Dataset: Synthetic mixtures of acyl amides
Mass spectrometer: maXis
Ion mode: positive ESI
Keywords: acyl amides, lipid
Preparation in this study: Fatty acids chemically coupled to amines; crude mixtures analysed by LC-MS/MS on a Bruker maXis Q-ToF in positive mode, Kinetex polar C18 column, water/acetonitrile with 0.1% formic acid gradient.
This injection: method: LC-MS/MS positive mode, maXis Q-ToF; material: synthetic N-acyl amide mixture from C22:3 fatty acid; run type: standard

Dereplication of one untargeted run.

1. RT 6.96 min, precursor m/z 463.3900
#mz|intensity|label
463.3919|0.478|C28H51N2O3+ precursor
147.1131|0.698|C6H15N2O2+
131.0901|0.129|
130.0868|0.980|C6H12NO2+
129.1026|0.821|C6H13N2O+
121.0655|0.092|C8H9O+
112.0878|0.101|
95.0593|0.113|
85.0851|0.097|
84.0816|1.000|C5H10N+
Assignment: Likely formula C28H50N2O3 ([M+H]+, ion C28H51N2O3+). Estimated probability 0.97.

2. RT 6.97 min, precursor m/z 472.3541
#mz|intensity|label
472.3528|0.235|C28H46N3O3+ precursor
157.0795|0.075|
156.0772|1.000|C6H10N3O2+
111.0742|0.043|
110.0714|0.730|C5H8N3+
Assignment: Likely formula C28H45N3O3 ([M+H]+, ion C28H46N3O3+). Likely class: Carboxylic acids and derivatives. Estimated probability 1.00.
Chance of each structure for C28H45N3O3 [M+H]+: CCCCCC=CCC=CCC=CCCCCCCCCC(=O)NC(Cc1ncc[nH]1)C(=O)O (in silico) 0.19 | none of these 0.81

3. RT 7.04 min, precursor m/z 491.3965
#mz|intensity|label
491.3963|1.000|C28H51N4O3+ precursor
474.3709|0.073|C28H48N3O3+ (loss of NH3)
432.3484|0.122|C27H46NO3+ (loss of CH5N3)
388.3581|0.085|C26H46NO+
375.3445|0.089|
374.3423|0.365|C25H44NO+
175.1191|0.244|C6H15N4O2+
158.0926|0.340|C6H12N3O2+
116.0710|0.186|C5H10NO2+
112.0871|0.102|C5H10N3+
Assignment: Likely formula C28H50N4O3 ([M+H]+, ion C28H51N4O3+). Likely class: Carboxylic acids and derivatives. Estimated probability 0.98.

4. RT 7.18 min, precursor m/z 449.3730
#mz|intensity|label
449.3736|0.554|C27H49N2O3+ precursor
432.3466|0.111|C27H46NO3+ (loss of NH3)
387.3478|0.042|
386.3428|0.130|C26H44NO+ (loss of CH5NO2)
133.0974|0.395|C5H13N2O2+
121.1025|0.049|
117.0736|0.060|
116.0709|1.000|C5H10NO2+
115.0871|0.316|C5H11N2O+
Assignment: Likely formula C27H48N2O3 ([M+H]+, ion C27H49N2O3+). Likely class: Carboxylic acids and derivatives. Estimated probability 0.98.

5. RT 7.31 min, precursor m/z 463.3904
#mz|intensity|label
463.3911|0.209|C28H51N2O3+ precursor
428.3635|0.062|
400.3564|0.085|C27H46NO+ (loss of CH5NO2)
147.1136|0.304|C6H15N2O2+
131.0893|0.048|
130.0866|0.552|C6H12NO2+
129.1029|0.071|C6H13N2O+
85.0843|0.066|
84.0813|1.000|C5H10N+
Assignment: Likely formula C28H50N2O3 ([M+H]+, ion C28H51N2O3+). Likely class: Carboxylic acids and derivatives. Estimated probability 0.98.

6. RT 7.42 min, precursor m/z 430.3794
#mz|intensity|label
430.3797|0.667|C27H48N3O+ precursor
428.3656|0.109|
428.2778|0.071|
144.0812|0.059|
113.0904|0.058|
112.0874|1.000|C5H10N3+
96.0652|0.077|
95.0606|0.889|C5H7N2+
Assignment: Likely formula C27H47N3O ([M+H]+, ion C27H48N3O+). Likely class: Fatty Acyls. Estimated probability 1.00.
Chance of each structure for C27H47N3O [M+H]+: CCCCCCC=CCC=CCCCCCCCCCCC(=O)NCCc1ncc[nH]1 (in silico) 0.11 | none of these 0.89

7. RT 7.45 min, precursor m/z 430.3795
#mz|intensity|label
430.3813|0.554|C27H48N3O+ precursor
428.3625|0.247|
428.2780|0.077|
311.2937|0.075|
144.0824|0.081|
113.0906|0.087|
112.0871|0.980|C5H10N3+
96.0649|0.069|
95.0606|1.000|C5H7N2+
83.0612|0.061|C4H7N2+
Assignment: Likely formula C27H47N3O ([M+H]+, ion C27H48N3O+). Estimated probability 0.98.
Chance of each structure for C27H47N3O [M+H]+: CCCCCCC=CCC=CCCCCCCCCCCC(=O)NCCc1ncc[nH]1 (in silico) 0.11 | none of these 0.89

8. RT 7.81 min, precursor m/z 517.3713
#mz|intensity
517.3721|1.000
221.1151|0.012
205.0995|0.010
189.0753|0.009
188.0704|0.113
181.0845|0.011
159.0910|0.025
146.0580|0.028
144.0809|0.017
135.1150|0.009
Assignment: Unassigned.

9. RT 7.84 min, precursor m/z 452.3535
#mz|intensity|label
149.1332|0.067|C11H17+
138.0919|0.178|C8H12NO+
136.0794|0.044|
122.0688|0.110|
121.0651|1.000|C8H9O+
107.0856|0.052|C8H11+
103.0549|0.047|C8H7+
95.0861|0.051|C7H11+
93.0679|0.071|
88.1128|0.047|
Assignment: Level 3: C30H45NO2 | [M+H]+ | FA 22:4 amide of tyramine or isomer.

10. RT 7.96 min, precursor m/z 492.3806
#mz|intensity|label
317.2853|0.257|C22H37O+
160.0798|0.078|
159.0770|1.000|C6H11N2O3+
135.1174|0.100|C10H15+
121.1019|0.097|C9H13+
115.0871|0.102|C5H11N2O+
113.0713|0.403|C5H9N2O+
109.1017|0.074|C8H13+
95.0859|0.089|C7H11+
93.0703|0.076|C7H9+
Assignment: Likely formula C28H49N3O4 ([M+H]+, ion C28H50N3O4+). Likely class: Carboxylic acids and derivatives. Estimated probability 0.96.

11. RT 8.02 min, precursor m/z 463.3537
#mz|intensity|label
317.2852|0.055|C22H37O+
147.0766|0.306|C5H11N2O3+
144.0807|0.064|
131.0528|0.072|
130.0503|1.000|C5H8NO3+
129.0664|0.170|C5H9N2O2+
101.0708|0.051|C4H9N2O+
84.0449|0.164|C4H6NO+
Assignment: Likely formula C27H46N2O4 ([M+H]+, ion C27H47N2O4+). Likely class: Carboxylic acids and derivatives. Estimated probability 0.99.

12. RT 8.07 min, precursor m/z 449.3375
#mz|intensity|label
317.2866|0.080|
145.0843|0.096|
144.0809|1.000|
133.0612|0.710|C4H9N2O3+
121.1019|0.090|C9H13+
109.1022|0.077|C8H13+
95.0864|0.115|C7H11+
93.0703|0.068|C7H9+
88.0399|0.098|C3H6NO2+
87.0557|0.189|C3H7N2O+
Assignment: Likely formula C26H44N2O4 ([M+H]+, ion C26H45N2O4+). Estimated probability 0.90.

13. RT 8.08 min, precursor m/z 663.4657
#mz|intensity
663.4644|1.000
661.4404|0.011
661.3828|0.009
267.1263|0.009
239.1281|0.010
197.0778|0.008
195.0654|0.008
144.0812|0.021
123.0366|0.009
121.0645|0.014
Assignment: Not annotated.

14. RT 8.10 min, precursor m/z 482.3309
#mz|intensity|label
420.3383|0.058|
419.3355|0.335|
418.3321|1.000|C26H44NO3+ (loss of CH4OS)
372.3272|0.067|C25H42NO+
167.0566|0.051|
166.0539|0.792|C5H12NO3S+
149.0269|0.212|C5H9O3S+
144.0805|0.340|
102.0563|0.065|
95.0863|0.049|C7H11+
Assignment: Likely formula C27H47NO4S ([M+H]+, ion C27H48NO4S+). Likely class: Carboxylic acids and derivatives. Estimated probability 0.97.

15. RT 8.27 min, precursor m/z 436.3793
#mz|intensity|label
378.3377|0.257|C24H44NO2+ (loss of C3H6O)
360.3270|0.196|C24H42NO+ (loss of C3H8O2)
121.1017|0.263|C9H13+
120.0665|0.361|C4H10NO3+
119.0857|0.223|C9H11+
107.0860|0.184|C8H11+
105.0698|0.152|C8H9+
95.0859|0.186|C7H11+
88.1126|1.000|C5H14N+
81.0702|0.166|C6H9+
Assignment: The ion is C27H50NO3+. Estimated probability 0.93.

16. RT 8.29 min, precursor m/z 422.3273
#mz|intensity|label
317.2851|0.133|C22H37O+
135.1178|0.151|C10H15+
121.1009|0.143|C9H13+
109.1019|0.106|C8H13+
107.0866|0.173|C8H11+
106.0502|1.000|C3H8NO3+
95.0859|0.185|C7H11+
93.0701|0.110|C7H9+
88.0398|0.121|C3H6NO2+
81.0702|0.090|C6H9+
Assignment: The ion is C25H44NO4+. Likely class: Carboxylic acids and derivatives. Estimated probability 0.99.

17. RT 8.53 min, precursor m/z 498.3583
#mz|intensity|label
183.0848|0.054|
182.0816|0.450|C9H12NO3+
166.0585|0.073|
165.0550|0.741|C9H9O3+
147.0443|0.104|C9H7O2+
144.0810|0.052|
137.0792|0.095|
136.0759|1.000|C8H10NO+
123.0443|0.138|C7H7O2+
119.0493|0.094|C8H7O+
Assignment: Likely formula C31H47NO4 ([M+H]+, ion C31H48NO4+). Likely class: Carboxylic acids and derivatives. Estimated probability 0.99.

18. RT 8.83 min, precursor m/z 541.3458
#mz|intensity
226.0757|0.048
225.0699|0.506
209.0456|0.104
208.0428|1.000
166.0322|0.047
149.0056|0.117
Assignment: Unknown.

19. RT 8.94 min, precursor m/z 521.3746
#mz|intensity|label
205.0980|0.137|C11H13N2O2+
189.0747|0.129|
188.0712|1.000|C11H10NO2+
159.0923|0.306|C10H11N2+
146.0604|0.183|C9H8NO+
144.0811|0.047|
132.0815|0.050|C9H10N+
130.0656|0.049|C9H8N+
Assignment: The ion is C33H49N2O3+. Likely class: Carboxylic acids and derivatives. Estimated probability 0.99.

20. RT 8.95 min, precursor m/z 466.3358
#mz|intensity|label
419.3369|0.083|
418.3322|0.202|C26H44NO3+ (loss of CH4S)
317.2849|0.068|C22H37O+
151.0622|0.053|
150.0588|1.000|C5H12NO2S+
135.1173|0.056|C10H15+
133.0319|0.691|C5H9O2S+
104.0530|0.533|C4H10NS+
102.0551|0.058|C4H8NO2+
95.0857|0.053|C7H11+
Assignment: Likely formula C27H47NO3S ([M+H]+, ion C27H48NO3S+). Likely class: Carboxylic acids and derivatives. Estimated probability 0.98.

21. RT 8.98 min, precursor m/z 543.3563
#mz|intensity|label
543.3560|1.000|C33H48N2NaO3+ precursor
476.3143|0.161|
433.3229|0.151|C29H41N2O+
313.2587|0.146|
227.0801|0.146|C11H12N2NaO2+
225.0701|0.310|
208.0442|0.145|
181.0815|0.150|
144.0813|0.817|
116.0703|0.376|C5H10NO2+
Assignment: Likely formula C33H48N2O3 ([M+Na]+, ion C33H48N2NaO3+). Likely class: Carboxylic acids and derivatives. This ion alone may not settle the call. Estimated probability 0.91.

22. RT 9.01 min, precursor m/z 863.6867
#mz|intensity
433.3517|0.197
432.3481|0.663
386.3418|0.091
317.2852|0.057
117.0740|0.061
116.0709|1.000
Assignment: Unassigned.

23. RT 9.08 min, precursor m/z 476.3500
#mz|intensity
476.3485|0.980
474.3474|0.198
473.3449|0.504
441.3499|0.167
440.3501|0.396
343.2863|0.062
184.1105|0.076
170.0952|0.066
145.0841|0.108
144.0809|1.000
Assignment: No annotation.

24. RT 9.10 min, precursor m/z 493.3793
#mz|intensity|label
454.3326|0.071|
178.1044|0.087|
177.1025|0.698|C10H13N2O+
161.0802|0.137|
160.0758|1.000|C10H10NO+
159.0918|0.368|C10H11N2+
138.0922|0.153|C8H12NO+
132.0797|0.061|
122.0683|0.093|
121.0649|0.817|C8H9O+
Assignment: Likely formula C32H48N2O2 ([M+H]+, ion C32H49N2O2+). Estimated probability 0.96.

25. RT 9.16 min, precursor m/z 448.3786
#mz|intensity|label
317.2842|0.112|C22H37O+
135.1178|0.071|C10H15+
133.1038|0.085|
132.1021|1.000|C6H14NO2+
121.1017|0.060|C9H13+
109.1016|0.053|C8H13+
107.0860|0.054|C8H11+
95.0857|0.054|C7H11+
87.0992|0.063|
86.0968|0.785|C5H12N+
Assignment: Likely formula C28H49NO3 ([M+H]+, ion C28H50NO3+). Estimated probability 0.99.

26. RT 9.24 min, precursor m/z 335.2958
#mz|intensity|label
335.2964|0.245|C22H39O2+ precursor
151.1488|0.098|C11H19+
147.1183|0.097|
137.1338|0.163|
123.1171|0.412|C9H15+
109.1014|0.706|C8H13+
97.1011|0.099|C7H13+
95.0863|1.000|C7H11+
81.0705|0.763|C6H9+
79.0548|0.121|C6H7+
Assignment: The ion is C22H39O2+. Estimated probability 1.00.

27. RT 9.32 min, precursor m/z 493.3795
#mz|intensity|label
475.3690|0.075|C32H47N2O+ (loss of H2O)
178.1052|0.046|
177.1027|0.373|C10H13N2O+
161.0792|0.117|
160.0761|1.000|C10H10NO+
159.0921|0.652|C10H11N2+
132.0811|0.089|C9H10N+
132.0448|0.055|C8H6NO+
130.0651|0.093|C9H8N+
Assignment: Likely formula C32H48N2O2 ([M+H]+, ion C32H49N2O2+). Likely class: Indoles and derivatives. Estimated probability 0.98.

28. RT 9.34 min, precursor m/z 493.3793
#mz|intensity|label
475.3701|0.079|C32H47N2O+ (loss of H2O)
178.1060|0.043|
177.1026|0.362|C10H13N2O+
161.0797|0.127|
160.0762|1.000|C10H10NO+
159.0923|0.646|C10H11N2+
132.0811|0.106|C9H10N+
132.0451|0.046|C8H6NO+
130.0655|0.096|C9H8N+
Assignment: Likely formula C32H48N2O2 ([M+H]+, ion C32H49N2O2+). Likely class: Indoles and derivatives. Estimated probability 0.98.

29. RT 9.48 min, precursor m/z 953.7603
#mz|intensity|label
478.3882|0.160|
477.3846|0.479|C32H49N2O+
460.3580|0.054|C32H46NO+
161.1079|0.272|C10H13N2+
145.0846|0.112|
144.0812|1.000|
Assignment: The ion is C64H97N4O2+. Likely class: Indoles and derivatives. Estimated probability 0.92.
